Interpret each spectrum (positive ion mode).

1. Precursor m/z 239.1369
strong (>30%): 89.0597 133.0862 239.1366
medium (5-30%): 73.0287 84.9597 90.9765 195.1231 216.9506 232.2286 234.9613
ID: C10H20N2NaO3+; most likely C10H20N2O3 as [M+Na]+. No structure assigned. Class: Carboxylic acids and derivatives. This ion alone may not settle the call. Elutes at 2.1 min.
Annotated peaks: 73.0287 C3H5O2+; 89.0597 C4H9O2+; 133.0862 C6H13O3+; 239.1366 C10H20N2NaO3+ (precursor)

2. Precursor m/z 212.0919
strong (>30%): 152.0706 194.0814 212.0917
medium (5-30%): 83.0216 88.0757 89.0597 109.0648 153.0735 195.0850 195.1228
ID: C10H14NO4+; most likely C10H13NO4 as [M+H]+. No structure assigned. Elutes at 2.3 min.
Annotated peaks: 88.0757 C4H10NO+; 89.0597 C4H9O2+; 109.0648 C7H9O+; 152.0706 C8H10NO2+; 194.0814 C10H12NO3+; 212.0917 C10H14NO4+ (precursor)

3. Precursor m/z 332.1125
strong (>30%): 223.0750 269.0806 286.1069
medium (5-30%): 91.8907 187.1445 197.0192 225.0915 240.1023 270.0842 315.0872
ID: Composition C17H18NO6+; not identified further. Elutes at 1.8 min.
Annotated peaks: 223.0750 C15H11O2+; 225.0915 C15H13O2+; 240.1023 C15H14NO2+; 269.0806 C16H13O4+; 286.1069 C16H16NO4+; 315.0872 C17H15O6+

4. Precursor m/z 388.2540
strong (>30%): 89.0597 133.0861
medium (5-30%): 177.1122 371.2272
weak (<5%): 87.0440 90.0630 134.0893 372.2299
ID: [M+NH4]+ of C16H34O9: Octaethylene glycol, OCCOCCOCCOCCOCCOCCOCCOCCO. Class: Organooxygen compounds. Elutes at 2.4 min.
Annotated peaks: 87.0440 C4H7O2+; 89.0597 C4H9O2+; 133.0861 C6H13O3+; 177.1122 C8H17O4+; 371.2272 C16H35O9+
Candidates for C16H34O9 [M+NH4]+, with the chance of each: Octaethylene glycol, OCCOCCOCCOCCOCCOCCOCCOCCO: 90%; something else: 10%

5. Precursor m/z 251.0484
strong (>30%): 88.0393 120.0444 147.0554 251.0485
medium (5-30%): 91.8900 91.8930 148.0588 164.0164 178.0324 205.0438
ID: C11H11N2O3S+; most likely C11H10N2O3S as [M+H]+. No structure assigned. Elutes at 2.0 min.
Annotated peaks: 88.0393 C3H6NO2+; 120.0444 C7H6NO+; 147.0554 C8H7N2O+; 164.0164 C8H6NOS+; 178.0324 C9H8NOS+; 205.0438 C10H9N2OS+; 251.0485 C11H11N2O3S+ (precursor)
Candidates for C11H10N2O3S [M+H]+, with the chance of each: O=C(O)C1CSC2(N1)C(=O)Nc1ccccc12: 26%; O=C(O)C1CSC2Nc3ccccc3C(=O)N21 (in silico): 9%; something else: 65%

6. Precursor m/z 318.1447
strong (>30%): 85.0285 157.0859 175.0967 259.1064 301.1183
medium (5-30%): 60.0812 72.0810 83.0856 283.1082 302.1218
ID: Best ion formula, uncertain: C16H20N3O4+. Elutes at 2.3 min.
Annotated peaks: 60.0812 C3H10N+; 72.0810 C4H10N+; 83.0856 C6H11+; 85.0285 C4H5O2+; 157.0859 C8H13O3+; 175.0967 C8H15O4+; 283.1082 C16H15N2O3+; 301.1183 C16H17N2O4+
Candidates for C16H16N2O4 [M+NH4]+, with the chance of each: CC(=O)Nc1ccc(O)c(-c2cc(NC(C)=O)ccc2O)c1: 30%; CC(=O)Nc1cc(-c2ccc(O)c(NC(C)=O)c2)ccc1O: 8%; CC(=O)Nc1ccc(-c2ccc(NC(C)=O)c(O)c2)cc1O: 3%; something else: 59%

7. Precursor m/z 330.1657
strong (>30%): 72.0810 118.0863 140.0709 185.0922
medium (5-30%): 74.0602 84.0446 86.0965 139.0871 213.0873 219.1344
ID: Composition C14H24N3O6+; not identified further. Elutes at 1.3 min.
Annotated peaks: 72.0810 C4H10N+; 74.0602 C3H8NO+; 84.0446 C4H6NO+; 86.0965 C5H12N+; 118.0863 C5H12NO2+; 139.0871 C7H11N2O+; 140.0709 C7H10NO2+; 185.0922 C8H13N2O3+; 213.0873 C9H13N2O4+; 219.1344 C9H19N2O4+

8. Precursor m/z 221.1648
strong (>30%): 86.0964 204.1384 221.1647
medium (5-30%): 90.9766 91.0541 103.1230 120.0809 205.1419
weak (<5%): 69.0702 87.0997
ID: C13H21N2O+; most likely C13H20N2O as [M+H]+. No structure assigned. Class: Benzene and substituted derivatives. Elutes at 1.8 min.
Annotated peaks: 86.0964 C5H12N+; 91.0541 C7H7+; 103.1230 C5H15N2+; 120.0809 C8H10N+; 204.1384 C13H18NO+; 221.1647 C13H21N2O+ (precursor)
Candidates for C13H20N2O [M+H]+, with the chance of each: N-(5-aminopentyl)-2-phenylacetamide, NCCCCCNC(=O)Cc1ccccc1 (in silico): 23%; something else: 77%

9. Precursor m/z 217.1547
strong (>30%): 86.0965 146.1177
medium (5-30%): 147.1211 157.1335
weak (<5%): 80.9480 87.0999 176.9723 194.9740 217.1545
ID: C10H21N2O3+; most likely C10H20N2O3 as [M+H]+. No structure assigned. Class: Carboxylic acids and derivatives. Elutes at 2.1 min.
Annotated peaks: 86.0965 C5H12N+; 146.1177 C7H16NO2+; 157.1335 C8H17N2O+; 217.1545 C10H21N2O3+ (precursor)

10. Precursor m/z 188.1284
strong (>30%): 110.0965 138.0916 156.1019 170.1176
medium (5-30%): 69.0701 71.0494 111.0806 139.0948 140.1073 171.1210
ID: C9H18NO3+; most likely C9H17NO3 as [M+H]+. No structure assigned. Elutes at 2.3 min.
Annotated peaks: 69.0701 C5H9+; 71.0494 C4H7O+; 110.0965 C7H12N+; 111.0806 C7H11O+; 138.0916 C8H12NO+; 140.1073 C8H14NO+; 156.1019 C8H14NO2+; 170.1176 C9H16NO2+

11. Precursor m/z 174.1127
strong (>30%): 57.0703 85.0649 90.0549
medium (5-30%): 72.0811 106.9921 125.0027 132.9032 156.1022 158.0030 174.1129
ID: C8H16NO3+; most likely C8H15NO3 as [M+H]+. No structure assigned. Class: Carboxylic acids and derivatives. Elutes at 2.2 min.
Annotated peaks: 57.0703 C4H9+; 72.0811 C4H10N+; 85.0649 C5H9O+; 90.0549 C3H8NO2+; 156.1022 C8H14NO2+; 174.1129 C8H16NO3+ (precursor)
Candidates for C8H15NO3 [M+H]+, with the chance of each: isovalerylalanine, CC(C)CC(=O)NC(C)C(=O)O: 12%; 2-(pentanoylamino)propanoic acid, CCCCC(=O)NC(C)C(=O)O (in silico): 3%; something else: 85%

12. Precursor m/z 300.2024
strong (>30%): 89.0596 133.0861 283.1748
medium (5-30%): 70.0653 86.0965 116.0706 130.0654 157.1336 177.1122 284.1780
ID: [M+NH4]+ of C12H26O7: Hexaethylene glycol, OCCOCCOCCOCCOCCOCCO. Class: Organooxygen compounds. Elutes at 1.9 min.
Annotated peaks: 89.0596 C4H9O2+; 133.0861 C6H13O3+; 283.1748 C12H27O7+
Candidates for C12H26O7 [M+NH4]+, with the chance of each: Hexaethylene glycol, OCCOCCOCCOCCOCCOCCO: 97%; something else: 3%

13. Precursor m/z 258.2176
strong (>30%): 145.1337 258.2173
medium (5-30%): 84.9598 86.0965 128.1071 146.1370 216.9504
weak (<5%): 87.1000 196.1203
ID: C13H28N3O2+; most likely C13H27N3O2 as [M+H]+. No structure assigned. Class: Carboxylic acids and derivatives. Elutes at 2.0 min.
Annotated peaks: 86.0965 C5H12N+; 128.1071 C7H14NO+; 145.1337 C7H17N2O+; 258.2173 C13H28N3O2+ (precursor)
Candidates for C13H27N3O2 [M+H]+, with the chance of each: CCC(C)C(N)C(=O)NCCCCCNC(C)=O (in silico): 19%; CC(=O)NCCCCCNC(=O)C(N)CC(C)C (in silico): 3%; something else: 78%

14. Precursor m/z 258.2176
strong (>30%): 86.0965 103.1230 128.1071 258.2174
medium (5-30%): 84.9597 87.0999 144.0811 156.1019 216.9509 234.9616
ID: C13H28N3O2+; most likely C13H27N3O2 as [M+H]+. No structure assigned. Class: Carboxylic acids and derivatives. Elutes at 1.2 min.
Annotated peaks: 86.0965 C5H12N+; 103.1230 C5H15N2+; 128.1071 C7H14NO+; 156.1019 C8H14NO2+; 258.2174 C13H28N3O2+ (precursor)
Candidates for C13H27N3O2 [M+H]+, with the chance of each: CC(=O)NC(CC(C)C)C(=O)NCCCCCN (in silico): 10%; CCC(C)C(NC(C)=O)C(=O)NCCCCCN (in silico): 8%; something else: 82%

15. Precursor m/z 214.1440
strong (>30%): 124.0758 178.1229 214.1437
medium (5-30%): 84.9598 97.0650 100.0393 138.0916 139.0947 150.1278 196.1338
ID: Composition C11H20NO3+; not identified further. Elutes at 2.4 min.
Annotated peaks: 97.0650 C6H9O+; 100.0393 C4H6NO2+; 124.0758 C7H10NO+; 138.0916 C8H12NO+; 150.1278 C10H16N+; 178.1229 C11H16NO+; 196.1338 C11H18NO2+; 214.1437 C11H20NO3+ (precursor)

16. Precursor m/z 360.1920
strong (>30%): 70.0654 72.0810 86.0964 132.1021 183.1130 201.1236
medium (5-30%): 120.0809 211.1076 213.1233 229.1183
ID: C19H26N3O4+; most likely C19H25N3O4 as [M+H]+. No structure assigned. Class: Polypeptides. Elutes at 2.1 min.
Annotated peaks: 70.0654 C4H8N+; 72.0810 C4H10N+; 86.0964 C5H12N+; 120.0809 C8H10N+; 132.1021 C6H14NO2+; 183.1130 C9H15N2O2+; 201.1236 C9H17N2O3+; 211.1076 C10H15N2O3+; 213.1233 C10H17N2O3+; 229.1183 C10H17N2O4+
Candidates for C19H25N3O4 [M+H]+, with the chance of each: Phe-Pro-Pro, NC(Cc1ccccc1)C(=O)N1CCCC1C(=O)N1CCCC1C(=O)O: 45%; Pro-Phe-Pro, O=C(NC(Cc1ccccc1)C(=O)N1CCCC1C(=O)O)C1CCCN1: 7%; something else: 48%

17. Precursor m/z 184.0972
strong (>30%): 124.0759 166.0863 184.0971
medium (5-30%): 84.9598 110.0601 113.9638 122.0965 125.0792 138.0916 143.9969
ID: C9H14NO3+; most likely C9H13NO3 as [M+H]+. No structure assigned. Elutes at 2.4 min.
Annotated peaks: 110.0601 C6H8NO+; 122.0965 C8H12N+; 124.0759 C7H10NO+; 138.0916 C8H12NO+; 166.0863 C9H12NO2+; 184.0971 C9H14NO3+ (precursor)
Candidates for C9H13NO3 [M+H]+, with the chance of each: CC1(C)OC(=O)C2C(=O)NCCC21: 7%; O=C(O)CC12CCCN1C(=O)CC2 (in silico): 4%; something else: 89%

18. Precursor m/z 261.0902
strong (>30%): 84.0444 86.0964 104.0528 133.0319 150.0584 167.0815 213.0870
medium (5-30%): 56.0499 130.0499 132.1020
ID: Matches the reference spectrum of PyroGlu-Met. Formula C10H16N2O4S, ion [M+H]+, structure CSCCC(NC(=O)C1CCC(=O)N1)C(=O)O. Belongs to Organic acids and derivatives > Carboxylic acids and derivatives. Elutes at 1.2 min.
Annotated peaks: 84.0444 C4H6NO+; 86.0964 C5H12N+; 104.0528 C4H10NS+; 130.0499 C5H8NO3+; 132.1020 C6H14NO2+; 133.0319 C5H9O2S+; 150.0584 C5H12NO2S+; 167.0815 C8H11N2O2+; 213.0870 C9H13N2O4+

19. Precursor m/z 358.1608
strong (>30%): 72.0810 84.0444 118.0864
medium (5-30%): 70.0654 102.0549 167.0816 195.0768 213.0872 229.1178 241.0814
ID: Composition C15H24N3O7+; not identified further. Elutes at 1.5 min.
Annotated peaks: 70.0654 C4H8N+; 72.0810 C4H10N+; 84.0444 C4H6NO+; 102.0549 C4H8NO2+; 118.0864 C5H12NO2+; 167.0816 C8H11N2O2+; 195.0768 C9H11N2O3+; 213.0872 C9H13N2O4+; 229.1178 C10H17N2O4+; 241.0814 C10H13N2O5+

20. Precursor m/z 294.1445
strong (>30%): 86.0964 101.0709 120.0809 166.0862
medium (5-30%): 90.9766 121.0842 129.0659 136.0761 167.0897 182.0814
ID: C14H20N3O4+; most likely C14H19N3O4 as [M+H]+. No structure assigned. Class: Carboxylic acids and derivatives. Elutes at 1.4 min.
Annotated peaks: 86.0964 C5H12N+; 101.0709 C4H9N2O+; 120.0809 C8H10N+; 129.0659 C5H9N2O2+; 136.0761 C8H10NO+; 166.0862 C9H12NO2+; 182.0814 C9H12NO3+

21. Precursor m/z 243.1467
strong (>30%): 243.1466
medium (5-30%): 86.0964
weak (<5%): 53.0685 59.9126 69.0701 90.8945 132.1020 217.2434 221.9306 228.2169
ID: C13H20N2NaO+; most likely C13H20N2O as [M+Na]+. No structure assigned. Class: Benzene and substituted derivatives. This ion alone may not settle the call. Elutes at 1.8 min.
Annotated peaks: 69.0701 C5H9+; 86.0964 C5H12N+; 243.1466 C13H20N2NaO+ (precursor)

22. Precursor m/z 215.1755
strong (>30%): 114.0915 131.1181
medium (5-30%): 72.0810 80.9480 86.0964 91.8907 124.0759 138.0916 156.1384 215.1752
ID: C11H23N2O2+; most likely C11H22N2O2 as [M+H]+. No structure assigned. Elutes at 2.4 min.
Annotated peaks: 72.0810 C4H10N+; 86.0964 C5H12N+; 114.0915 C6H12NO+; 131.1181 C6H15N2O+; 138.0916 C8H12NO+; 156.1384 C9H18NO+; 215.1752 C11H23N2O2+ (precursor)
Candidates for C11H22N2O2 [M+H]+, with the chance of each: N-(4-acetamidobutyl)pentanamide, CCCCC(=O)NCCCCNC(C)=O (in silico): 7%; N-(4-acetamidobutyl)-3-methylbutanamide, CC(=O)NCCCCNC(=O)CC(C)C (in silico): 6%; something else: 87%

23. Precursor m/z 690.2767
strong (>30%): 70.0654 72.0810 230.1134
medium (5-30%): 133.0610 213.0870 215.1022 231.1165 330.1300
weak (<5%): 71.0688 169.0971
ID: Composition C27H44N7O12S+; not identified further. Elutes at 2.0 min.
Annotated peaks: 70.0654 C4H8N+; 72.0810 C4H10N+; 133.0610 C4H9N2O3+; 213.0870 C9H13N2O4+; 215.1022 C9H15N2O4+; 230.1134 C9H16N3O4+

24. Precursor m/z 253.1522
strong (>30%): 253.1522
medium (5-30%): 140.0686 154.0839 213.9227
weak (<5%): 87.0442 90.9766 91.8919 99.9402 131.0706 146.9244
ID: C11H22N2NaO3+; most likely C11H22N2O3 as [M+Na]+. No structure assigned. Class: Carboxylic acids and derivatives. Elutes at 1.2 min.
Annotated peaks: 87.0442 C4H7O2+; 131.0706 C6H11O3+; 140.0686 C5H11NNaO2+; 154.0839 C6H13NNaO2+; 253.1522 C11H22N2NaO3+ (precursor)
Candidates for C11H22N2O3 [M+Na]+, with the chance of each: Leucylvaline, CC(C)CC(N)C(=O)NC(C(=O)O)C(C)C: 6%; Valylleucine, CC(C)CC(NC(=O)C(N)C(C)C)C(=O)O: 6%; ValylIsoleucine, CCC(C)C(NC(=O)C(N)C(C)C)C(=O)O: 6%; something else: 82%

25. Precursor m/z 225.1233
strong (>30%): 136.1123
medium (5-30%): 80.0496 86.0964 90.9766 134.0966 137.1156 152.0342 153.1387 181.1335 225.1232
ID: C11H17N2O3+; most likely C11H16N2O3 as [M+H]+. No structure assigned. Elutes at 2.2 min.
Annotated peaks: 80.0496 C5H6N+; 86.0964 C5H12N+; 134.0966 C9H12N+; 136.1123 C9H14N+; 152.0342 C7H6NO3+; 153.1387 C9H17N2+; 181.1335 C10H17N2O+; 225.1232 C11H17N2O3+ (precursor)
Candidates for C11H16N2O3 [M+H]+, with the chance of each: NCCCCCn1c(C=O)ccc1C(=O)O (in silico): 12%; something else: 88%

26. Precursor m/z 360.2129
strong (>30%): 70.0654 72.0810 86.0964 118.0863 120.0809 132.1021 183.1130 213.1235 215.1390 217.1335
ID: C16H30N3O6+; most likely C16H29N3O6 as [M+H]+. No structure assigned. Elutes at 2.2 min.
Annotated peaks: 70.0654 C4H8N+; 72.0810 C4H10N+; 86.0964 C5H12N+; 118.0863 C5H12NO2+; 120.0809 C8H10N+; 132.1021 C6H14NO2+; 183.1130 C9H15N2O2+; 213.1235 C10H17N2O3+; 215.1390 C10H19N2O3+; 217.1335 C13H17N2O+

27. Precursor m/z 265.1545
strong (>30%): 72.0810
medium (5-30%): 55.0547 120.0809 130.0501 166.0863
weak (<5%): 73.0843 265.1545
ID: Valylphenylalanine, C14H20N2O3, [M+H]+, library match (level 2). SMILES CC(C)C(N)C(=O)NC(Cc1ccccc1)C(=O)O. Class: Organic acids and derivatives > Carboxylic acids and derivatives. Elutes at 2.1 min.
Annotated peaks: 55.0547 C4H7+; 72.0810 C4H10N+ valine immonium; 120.0809 C8H10N+ phenylalanine immonium; 166.0863 C9H12NO2+; 265.1545 C14H21N2O3+ (precursor)

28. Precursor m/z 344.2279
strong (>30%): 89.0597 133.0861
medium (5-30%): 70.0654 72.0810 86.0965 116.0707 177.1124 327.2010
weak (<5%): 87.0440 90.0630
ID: [M+NH4]+ of C14H30O8: heptaethylene glycol, OCCOCCOCCOCCOCCOCCOCCO. Class: Organooxygen compounds. Elutes at 2.2 min.
Annotated peaks: 89.0597 C4H9O2+; 133.0861 C6H13O3+; 177.1124 C8H17O4+; 327.2010 C14H31O8+
Candidates for C14H30O8 [M+NH4]+, with the chance of each: heptaethylene glycol, OCCOCCOCCOCCOCCOCCOCCO: 93%; something else: 7%

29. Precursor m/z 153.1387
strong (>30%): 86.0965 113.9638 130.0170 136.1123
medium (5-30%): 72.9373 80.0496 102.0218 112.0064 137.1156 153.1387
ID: Composition C9H17N2+; not identified further. Possibly formed in the source. Elutes at 2.2 min.
Annotated peaks: 80.0496 C5H6N+; 86.0965 C5H12N+; 136.1123 C9H14N+; 153.1387 C9H17N2+ (precursor)

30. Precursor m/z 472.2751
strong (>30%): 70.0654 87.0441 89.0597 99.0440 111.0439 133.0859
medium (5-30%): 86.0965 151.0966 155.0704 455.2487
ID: Composition C20H42NO11+; not identified further. Elutes at 2.5 min.
Annotated peaks: 87.0441 C4H7O2+; 89.0597 C4H9O2+; 99.0440 C5H7O2+; 111.0439 C6H7O2+; 133.0859 C6H13O3+; 151.0966 C6H15O4+; 155.0704 C8H11O3+; 455.2487 C20H39O11+

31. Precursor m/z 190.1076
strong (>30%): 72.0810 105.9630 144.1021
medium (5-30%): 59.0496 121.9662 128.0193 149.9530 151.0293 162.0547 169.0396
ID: Composition C8H16NO4+; not identified further. Class: Carboxylic acids and derivatives. Elutes at 1.8 min.
Annotated peaks: 59.0496 C3H7O+; 72.0810 C4H10N+; 144.1021 C7H14NO2+

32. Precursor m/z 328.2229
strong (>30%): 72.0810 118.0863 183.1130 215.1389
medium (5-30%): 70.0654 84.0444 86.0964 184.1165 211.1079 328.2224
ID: C16H30N3O4+; most likely C16H29N3O4 as [M+H]+. No structure assigned. Class: Carboxylic acids and derivatives. Elutes at 2.3 min.
Annotated peaks: 70.0654 C4H8N+; 72.0810 C4H10N+; 84.0444 C4H6NO+; 86.0964 C5H12N+; 118.0863 C5H12NO2+; 183.1130 C9H15N2O2+; 211.1079 C10H15N2O3+; 215.1389 C10H19N2O3+; 328.2224 C16H30N3O4+ (precursor)

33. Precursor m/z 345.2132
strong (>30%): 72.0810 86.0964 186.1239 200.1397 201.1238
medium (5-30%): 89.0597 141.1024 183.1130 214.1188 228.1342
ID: C15H29N4O5+; most likely C15H28N4O5 as [M+H]+. No structure assigned. Elutes at 2.1 min.
Annotated peaks: 72.0810 C4H10N+; 86.0964 C5H12N+; 89.0597 C4H9O2+; 141.1024 C7H13N2O+; 183.1130 C9H15N2O2+; 186.1239 C8H16N3O2+; 200.1397 C9H18N3O2+; 201.1238 C9H17N2O3+; 214.1188 C9H16N3O3+; 228.1342 C10H18N3O3+

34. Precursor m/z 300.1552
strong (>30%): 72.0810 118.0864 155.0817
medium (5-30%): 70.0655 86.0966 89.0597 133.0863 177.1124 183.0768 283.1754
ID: Composition C13H22N3O5+; not identified further. Elutes at 1.2 min.
Annotated peaks: 70.0655 C4H8N+; 72.0810 C4H10N+; 86.0966 C5H12N+; 89.0597 C4H9O2+; 118.0864 C5H12NO2+; 133.0863 C6H13O3+; 155.0817 C7H11N2O2+; 177.1124 C8H17O4+; 183.0768 C8H11N2O3+

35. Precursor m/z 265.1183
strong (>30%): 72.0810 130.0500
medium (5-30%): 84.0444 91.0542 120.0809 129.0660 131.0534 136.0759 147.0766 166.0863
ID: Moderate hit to Phenylacetylglutamine, N=C(O)CCC(N=C(O)Cc1ccccc1)C(=O)O; C13H16N2O4 as [M+H]+. The formula is firmer than the structure. (Organic acids and derivatives / Carboxylic acids and derivatives). Elutes at 2.0 min.
Annotated peaks: 84.0444 C4H6NO+; 91.0542 C7H7+; 129.0660 C5H9N2O2+; 130.0500 C5H8NO3+; 136.0759 C8H10NO+; 147.0766 C5H11N2O3+

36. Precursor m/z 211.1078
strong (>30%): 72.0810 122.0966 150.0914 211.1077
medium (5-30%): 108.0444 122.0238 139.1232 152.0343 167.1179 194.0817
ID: C10H15N2O3+; most likely C10H14N2O3 as [M+H]+. No structure assigned. Elutes at 1.6 min.
Annotated peaks: 72.0810 C4H10N+; 108.0444 C6H6NO+; 122.0238 C6H4NO2+; 122.0966 C8H12N+; 139.1232 C8H15N2+; 150.0914 C9H12NO+; 152.0343 C7H6NO3+; 167.1179 C9H15N2O+; 194.0817 C10H12NO3+; 211.1077 C10H15N2O3+ (precursor)
Candidates for C10H14N2O3 [M+H]+, with the chance of each: NCCCCn1c(C=O)ccc1C(=O)O (in silico): 12%; something else: 88%

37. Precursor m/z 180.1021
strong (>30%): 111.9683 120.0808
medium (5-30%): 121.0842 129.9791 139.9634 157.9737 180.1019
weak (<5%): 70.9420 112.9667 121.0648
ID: [M+H]+ of C10H13NO2: Methyl l-phenylalaninate, COC(=O)C(N)Cc1ccccc1. Class: Carboxylic acids and derivatives. Elutes at 1.5 min.
Annotated peaks: 120.0808 C8H10N+ phenylalanine immonium; 121.0648 C8H9O+; 180.1019 C10H14NO2+ (precursor)
Candidates for C10H13NO2 [M+H]+, with the chance of each: Methyl l-phenylalaninate, COC(=O)C(N)Cc1ccccc1: 98%; something else: 2%

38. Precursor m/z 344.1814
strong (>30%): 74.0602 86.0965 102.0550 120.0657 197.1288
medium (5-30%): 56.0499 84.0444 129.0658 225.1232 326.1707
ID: Composition C15H26N3O6+; not identified further. Elutes at 2.0 min.
Annotated peaks: 56.0499 C3H6N+; 74.0602 C3H8NO+; 84.0444 C4H6NO+; 86.0965 C5H12N+; 102.0550 C4H8NO2+; 120.0657 C4H10NO3+; 129.0658 C5H9N2O2+; 197.1288 C10H17N2O2+; 225.1232 C11H17N2O3+; 326.1707 C15H24N3O5+

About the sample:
Organism: Homo sapiens
Acquired on: Q Exactive
Study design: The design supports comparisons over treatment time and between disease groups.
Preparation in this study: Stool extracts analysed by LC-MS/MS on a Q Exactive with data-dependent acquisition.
Time: week 2
Material: feces
Clinical group: ulcerative colitis
Dataset: Untargeted Metabolomics Samples UCSD
Tags: untargeted metabolomics, LCMS
